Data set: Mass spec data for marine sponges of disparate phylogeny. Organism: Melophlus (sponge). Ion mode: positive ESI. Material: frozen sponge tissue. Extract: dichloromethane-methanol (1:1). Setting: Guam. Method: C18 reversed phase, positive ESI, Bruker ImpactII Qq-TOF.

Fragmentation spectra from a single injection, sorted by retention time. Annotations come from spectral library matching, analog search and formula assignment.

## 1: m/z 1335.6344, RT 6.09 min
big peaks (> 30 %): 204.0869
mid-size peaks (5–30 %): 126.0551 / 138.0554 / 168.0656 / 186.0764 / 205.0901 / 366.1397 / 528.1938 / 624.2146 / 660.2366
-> The ion is C62H99N2O29+. Class: Steroids and steroid derivatives. (p = 0.98).
Annotated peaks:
  366.1397 = C14H24NO10+
  204.0869 = C8H14NO5+
  186.0764 = C8H12NO4+
  168.0656 = C8H10NO3+
  138.0554 = C7H8NO2+
  126.0551 = C6H8NO2+

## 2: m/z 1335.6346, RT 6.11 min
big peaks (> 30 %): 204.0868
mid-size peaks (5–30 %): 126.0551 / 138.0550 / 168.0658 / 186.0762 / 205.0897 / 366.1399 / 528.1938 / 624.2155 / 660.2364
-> The ion is C62H99N2O29+. Class: Steroids and steroid derivatives. (p = 0.98).
Annotated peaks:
  366.1399 = C14H24NO10+
  204.0868 = C8H14NO5+
  186.0762 = C8H12NO4+
  168.0658 = C8H10NO3+
  138.0550 = C7H8NO2+
  126.0551 = C6H8NO2+

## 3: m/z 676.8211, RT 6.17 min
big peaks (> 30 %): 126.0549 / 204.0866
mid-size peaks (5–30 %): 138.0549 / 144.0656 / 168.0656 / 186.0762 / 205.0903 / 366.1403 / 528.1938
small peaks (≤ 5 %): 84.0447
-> Not annotated.

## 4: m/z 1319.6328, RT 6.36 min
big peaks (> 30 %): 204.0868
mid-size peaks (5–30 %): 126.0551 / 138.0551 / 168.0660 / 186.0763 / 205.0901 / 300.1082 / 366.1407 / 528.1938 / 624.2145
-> The ion is C62H99N2O28+. Class: Steroids and steroid derivatives. (p = 0.99).
Annotated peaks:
  366.1407 = C14H24NO10+
  300.1082 = C13H18NO7+
  204.0868 = C8H14NO5+
  186.0763 = C8H12NO4+
  168.0660 = C8H10NO3+
  138.0551 = C7H8NO2+
  126.0551 = C6H8NO2+

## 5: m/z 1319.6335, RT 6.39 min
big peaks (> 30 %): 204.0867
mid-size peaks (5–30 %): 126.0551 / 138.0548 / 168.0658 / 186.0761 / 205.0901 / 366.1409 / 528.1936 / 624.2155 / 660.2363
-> The ion is C62H99N2O28+. Class: Steroids and steroid derivatives. (p = 0.99).
Annotated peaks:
  366.1409 = C14H24NO10+
  204.0867 = C8H14NO5+
  186.0761 = C8H12NO4+
  168.0658 = C8H10NO3+
  138.0548 = C7H8NO2+
  126.0551 = C6H8NO2+

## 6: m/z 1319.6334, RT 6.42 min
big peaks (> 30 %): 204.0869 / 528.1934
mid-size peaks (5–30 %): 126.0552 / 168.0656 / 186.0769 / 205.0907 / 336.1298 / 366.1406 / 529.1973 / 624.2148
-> The ion is C62H99N2O28+. Class: Steroids and steroid derivatives. (p = 0.99).
Annotated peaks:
  366.1406 = C14H24NO10+
  336.1298 = C13H22NO9+
  204.0869 = C8H14NO5+
  186.0769 = C8H12NO4+
  168.0656 = C8H10NO3+
  126.0552 = C6H8NO2+

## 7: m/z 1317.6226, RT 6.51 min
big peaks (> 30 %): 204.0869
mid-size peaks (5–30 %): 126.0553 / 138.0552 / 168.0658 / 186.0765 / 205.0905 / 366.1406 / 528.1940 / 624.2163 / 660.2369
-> The ion is C62H97N2O28+. (p = 0.98).
Annotated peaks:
  366.1406 = C14H24NO10+
  204.0869 = C8H14NO5+
  186.0765 = C8H12NO4+
  168.0658 = C8H10NO3+
  138.0552 = C7H8NO2+
  126.0553 = C6H8NO2+

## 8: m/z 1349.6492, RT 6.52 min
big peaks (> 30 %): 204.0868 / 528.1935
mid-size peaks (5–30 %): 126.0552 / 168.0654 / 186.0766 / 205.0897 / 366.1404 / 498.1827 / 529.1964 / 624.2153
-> No annotation.

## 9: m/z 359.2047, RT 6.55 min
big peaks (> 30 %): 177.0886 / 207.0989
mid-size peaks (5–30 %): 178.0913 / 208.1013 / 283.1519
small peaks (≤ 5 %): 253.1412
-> The ion is C14H27N6O5+. Class: Organonitrogen compounds. (p = 0.97).
Candidates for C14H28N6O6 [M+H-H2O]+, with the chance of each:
  COCN(CO)c1nc(N(COC)COC)nc(N(COC)COC)n1: 0.30
  none of these: 0.70
Annotated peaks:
  283.1519 = C11H19N6O3+ loss of C3H8O2
  253.1412 = C10H17N6O2+
  207.0989 = C10H13N3O2+•
  177.0886 = C7H9N6+

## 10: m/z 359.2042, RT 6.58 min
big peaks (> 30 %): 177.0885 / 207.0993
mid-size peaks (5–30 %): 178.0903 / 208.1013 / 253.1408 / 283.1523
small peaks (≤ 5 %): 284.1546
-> The ion is C14H27N6O5+. (p = 0.97).
Candidates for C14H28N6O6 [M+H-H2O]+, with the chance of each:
  COCN(CO)c1nc(N(COC)COC)nc(N(COC)COC)n1: 0.30
  none of these: 0.70
Annotated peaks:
  283.1523 = C11H19N6O3+ loss of C3H8O2
  253.1408 = C10H17N6O2+
  207.0993 = C10H13N3O2+•
  177.0885 = C7H9N6+

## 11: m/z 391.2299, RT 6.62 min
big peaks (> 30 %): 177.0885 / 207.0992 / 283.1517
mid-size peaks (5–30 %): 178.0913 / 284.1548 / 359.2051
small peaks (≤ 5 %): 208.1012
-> [M+H]+ of Hexa(methoxymethyl)melamine (C15H30N6O6); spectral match. C(OC)N(COC)c1nc(N(COC)COC)nc(N(COC)COC)n1 No standard was run, so an isomer is possible.
Annotated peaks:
  359.2051 = C14H27N6O5+ loss of CH4O
  283.1517 = C13H21N3O4+•
  207.0992 = C8H11N6O+
  177.0885 = C7H9N6+

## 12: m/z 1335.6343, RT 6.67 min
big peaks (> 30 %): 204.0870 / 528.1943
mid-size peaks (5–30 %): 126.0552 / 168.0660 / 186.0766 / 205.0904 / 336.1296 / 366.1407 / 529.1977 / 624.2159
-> The ion is C62H99N2O29+. (p = 0.98).
Annotated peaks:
  366.1407 = C14H24NO10+
  336.1296 = C13H22NO9+
  204.0870 = C8H14NO5+
  186.0766 = C8H12NO4+
  168.0660 = C8H10NO3+
  126.0552 = C6H8NO2+
